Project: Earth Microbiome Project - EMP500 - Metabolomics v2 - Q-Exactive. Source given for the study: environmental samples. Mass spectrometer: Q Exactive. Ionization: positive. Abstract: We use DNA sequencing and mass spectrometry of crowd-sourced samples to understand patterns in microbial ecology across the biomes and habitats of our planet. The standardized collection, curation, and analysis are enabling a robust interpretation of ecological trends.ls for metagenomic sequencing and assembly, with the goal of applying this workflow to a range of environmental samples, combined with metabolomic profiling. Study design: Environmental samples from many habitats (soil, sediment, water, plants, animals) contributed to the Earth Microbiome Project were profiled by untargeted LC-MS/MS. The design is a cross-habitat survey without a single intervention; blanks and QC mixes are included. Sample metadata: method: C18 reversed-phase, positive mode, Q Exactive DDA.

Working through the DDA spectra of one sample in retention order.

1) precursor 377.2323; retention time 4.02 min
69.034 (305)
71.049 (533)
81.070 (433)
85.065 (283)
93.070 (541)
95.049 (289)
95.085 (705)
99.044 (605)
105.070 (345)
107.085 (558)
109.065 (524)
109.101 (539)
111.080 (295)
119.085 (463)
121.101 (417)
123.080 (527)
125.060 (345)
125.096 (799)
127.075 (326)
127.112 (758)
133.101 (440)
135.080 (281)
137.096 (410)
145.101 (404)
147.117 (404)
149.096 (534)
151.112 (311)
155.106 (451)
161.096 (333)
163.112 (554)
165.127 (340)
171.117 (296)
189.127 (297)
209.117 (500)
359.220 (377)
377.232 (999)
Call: Tentative composition C22H33O5+.
Peaks:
- m/z 69.034 C4H5O+
- m/z 71.049 C4H7O+
- m/z 81.070 C6H9+
- m/z 85.065 C5H9O+
- m/z 93.070 C7H9+
- m/z 95.049 C6H7O+
- m/z 95.085 C7H11+
- m/z 99.044 C5H7O2+
- m/z 105.070 C8H9+
- m/z 107.085 C8H11+
- m/z 109.065 C7H9O+
- m/z 109.101 C8H13+
- m/z 111.080 C7H11O+
- m/z 119.085 C9H11+
- m/z 121.101 C9H13+
- m/z 123.080 C8H11O+
- m/z 125.060 C7H9O2+
- m/z 127.075 C7H11O2+
- m/z 127.112 C8H15O+
- m/z 133.101 C10H13+
- m/z 135.080 C9H11O+
- m/z 137.096 C9H13O+
- m/z 145.101 C11H13+
- m/z 147.117 C11H15+
- m/z 149.096 C10H13O+
- m/z 151.112 C10H15O+
- m/z 155.106 C9H15O2+
- m/z 161.096 C11H13O+
- m/z 163.112 C11H15O+
- m/z 165.127 C11H17O+
- m/z 171.117 C13H15+
- m/z 189.127 C13H17O+
- m/z 209.117 C12H17O3+
- m/z 359.220 C22H31O4+ loss of H2O
- m/z 377.232 C22H33O5+ precursor

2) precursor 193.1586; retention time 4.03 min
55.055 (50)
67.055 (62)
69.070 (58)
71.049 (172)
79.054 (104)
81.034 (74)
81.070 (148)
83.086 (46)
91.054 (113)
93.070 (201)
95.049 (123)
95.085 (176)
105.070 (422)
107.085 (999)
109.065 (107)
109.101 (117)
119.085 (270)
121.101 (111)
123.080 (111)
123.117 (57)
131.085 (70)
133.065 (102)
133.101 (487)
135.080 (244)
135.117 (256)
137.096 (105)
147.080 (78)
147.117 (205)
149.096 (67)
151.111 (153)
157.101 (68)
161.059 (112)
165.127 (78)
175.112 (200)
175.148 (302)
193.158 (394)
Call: Ion formula C13H21O+; adduct and structure open. Possibly formed in the source.
Peaks:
- m/z 55.055 C4H7+
- m/z 67.055 C5H7+
- m/z 69.070 C5H9+
- m/z 71.049 C4H7O+
- m/z 79.054 C6H7+
- m/z 81.034 C5H5O+
- m/z 81.070 C6H9+
- m/z 83.086 C6H11+
- m/z 91.054 C7H7+
- m/z 93.070 C7H9+
- m/z 95.049 C6H7O+ loss of C7H14
- m/z 95.085 C7H11+ loss of C6H10O
- m/z 105.070 C8H9+ loss of C5H12O
- m/z 107.085 C8H11+ loss of C5H10O
- m/z 109.065 C7H9O+ loss of C6H12
- m/z 109.101 C8H13+ loss of C5H8O
- m/z 119.085 C9H11+ loss of C4H10O
- m/z 121.101 C9H13+ loss of C4H8O
- m/z 123.080 C8H11O+ loss of C5H10
- m/z 123.117 C9H15+ loss of C4H6O
- m/z 131.085 C10H11+ loss of C3H10O
- m/z 133.101 C10H13+ loss of C3H8O
- m/z 135.080 C9H11O+ loss of C4H10
- m/z 135.117 C10H15+ loss of C3H6O
- m/z 137.096 C9H13O+ loss of C4H8
- m/z 147.117 C11H15+ loss of C2H6O
- m/z 149.096 C10H13O+ loss of C3H8
- m/z 151.111 C10H15O+ loss of C3H6
- m/z 165.127 C11H17O+ loss of C2H4
- m/z 175.148 C13H19+ loss of H2O
- m/z 193.158 C13H21O+ precursor

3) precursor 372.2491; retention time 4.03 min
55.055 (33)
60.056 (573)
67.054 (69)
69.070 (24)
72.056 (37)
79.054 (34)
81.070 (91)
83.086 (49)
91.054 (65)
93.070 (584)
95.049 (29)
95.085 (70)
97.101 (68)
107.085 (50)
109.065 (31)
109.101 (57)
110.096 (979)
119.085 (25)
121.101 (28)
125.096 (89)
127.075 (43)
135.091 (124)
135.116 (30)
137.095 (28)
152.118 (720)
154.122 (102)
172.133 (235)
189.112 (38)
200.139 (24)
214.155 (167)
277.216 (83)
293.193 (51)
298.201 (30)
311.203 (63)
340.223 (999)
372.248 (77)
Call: Formula C18H33N3O5 ([M+H]+), rings plus double bonds: 4. No structure assigned.
Peaks:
- m/z 67.054 C5H7+
- m/z 81.070 C6H9+
- m/z 83.086 C6H11+
- m/z 91.054 C7H7+
- m/z 93.070 C7H9+
- m/z 95.085 C7H11+
- m/z 97.101 C7H13+
- m/z 107.085 C8H11+
- m/z 109.101 C8H13+
- m/z 110.096 C7H12N+
- m/z 127.075 C7H11O2+
- m/z 135.091 C8H11N2+
- m/z 152.118 C8H14N3+
- m/z 172.133 C9H18NO2+
- m/z 214.155 C10H20N3O2+
- m/z 340.223 C17H30N3O4+ loss of CH4O
- m/z 372.248 C18H34N3O5+ precursor

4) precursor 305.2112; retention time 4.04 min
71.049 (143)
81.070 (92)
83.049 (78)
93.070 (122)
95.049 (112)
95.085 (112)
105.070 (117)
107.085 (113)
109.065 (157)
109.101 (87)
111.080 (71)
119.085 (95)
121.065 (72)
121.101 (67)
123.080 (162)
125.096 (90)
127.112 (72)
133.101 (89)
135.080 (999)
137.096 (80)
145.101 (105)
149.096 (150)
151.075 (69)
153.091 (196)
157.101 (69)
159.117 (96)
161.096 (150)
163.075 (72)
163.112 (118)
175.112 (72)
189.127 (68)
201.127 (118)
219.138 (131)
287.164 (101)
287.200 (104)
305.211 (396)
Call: Ion formula C19H29O3+; adduct and structure open.
Peaks:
- m/z 71.049 C4H7O+
- m/z 81.070 C6H9+
- m/z 83.049 C5H7O+
- m/z 93.070 C7H9+
- m/z 95.049 C6H7O+
- m/z 95.085 C7H11+
- m/z 105.070 C8H9+
- m/z 107.085 C8H11+
- m/z 109.065 C7H9O+
- m/z 109.101 C8H13+
- m/z 111.080 C7H11O+
- m/z 119.085 C9H11+
- m/z 121.065 C8H9O+
- m/z 121.101 C9H13+
- m/z 123.080 C8H11O+
- m/z 127.112 C8H15O+
- m/z 133.101 C10H13+
- m/z 135.080 C9H11O+
- m/z 137.096 C9H13O+
- m/z 145.101 C11H13+
- m/z 149.096 C10H13O+
- m/z 151.075 C9H11O2+
- m/z 153.091 C9H13O2+
- m/z 157.101 C12H13+
- m/z 159.117 C12H15+
- m/z 161.096 C11H13O+
- m/z 163.075 C10H11O2+
- m/z 163.112 C11H15O+
- m/z 175.112 C12H15O+
- m/z 189.127 C13H17O+
- m/z 201.127 C14H17O+
- m/z 219.138 C14H19O2+ loss of C5H10O
- m/z 287.200 C19H27O2+ loss of H2O
- m/z 305.211 C19H29O3+ precursor

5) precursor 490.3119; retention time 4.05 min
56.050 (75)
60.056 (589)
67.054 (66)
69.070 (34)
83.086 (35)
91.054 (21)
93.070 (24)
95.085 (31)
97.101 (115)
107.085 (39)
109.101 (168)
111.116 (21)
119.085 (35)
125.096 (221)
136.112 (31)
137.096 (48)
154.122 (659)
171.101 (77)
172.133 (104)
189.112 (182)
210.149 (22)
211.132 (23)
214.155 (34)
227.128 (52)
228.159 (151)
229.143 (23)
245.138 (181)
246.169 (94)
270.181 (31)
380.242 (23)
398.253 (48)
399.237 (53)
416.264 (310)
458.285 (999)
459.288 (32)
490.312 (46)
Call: Ion C23H44N3O8+, likely [M+H]+ of C23H43N3O8; structure open.
Peaks:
- m/z 56.050 C3H6N+
- m/z 67.054 C5H7+
- m/z 97.101 C7H13+
- m/z 109.101 C8H13+
- m/z 137.096 C9H13O+
- m/z 154.122 C9H16NO+
- m/z 171.101 C9H15O3+
- m/z 172.133 C9H18NO2+
- m/z 189.112 C9H17O4+
- m/z 227.128 C12H19O4+
- m/z 228.159 C12H22NO3+
- m/z 245.138 C12H21O5+
- m/z 246.169 C12H24NO4+
- m/z 398.253 C21H36NO6+ loss of C2H8N2O2
- m/z 399.237 C21H35O7+ loss of C2H9N3O
- m/z 416.264 C21H38NO7+ loss of C2H6N2O
- m/z 458.285 C22H40N3O7+ loss of CH4O
- m/z 490.312 C23H44N3O8+ precursor
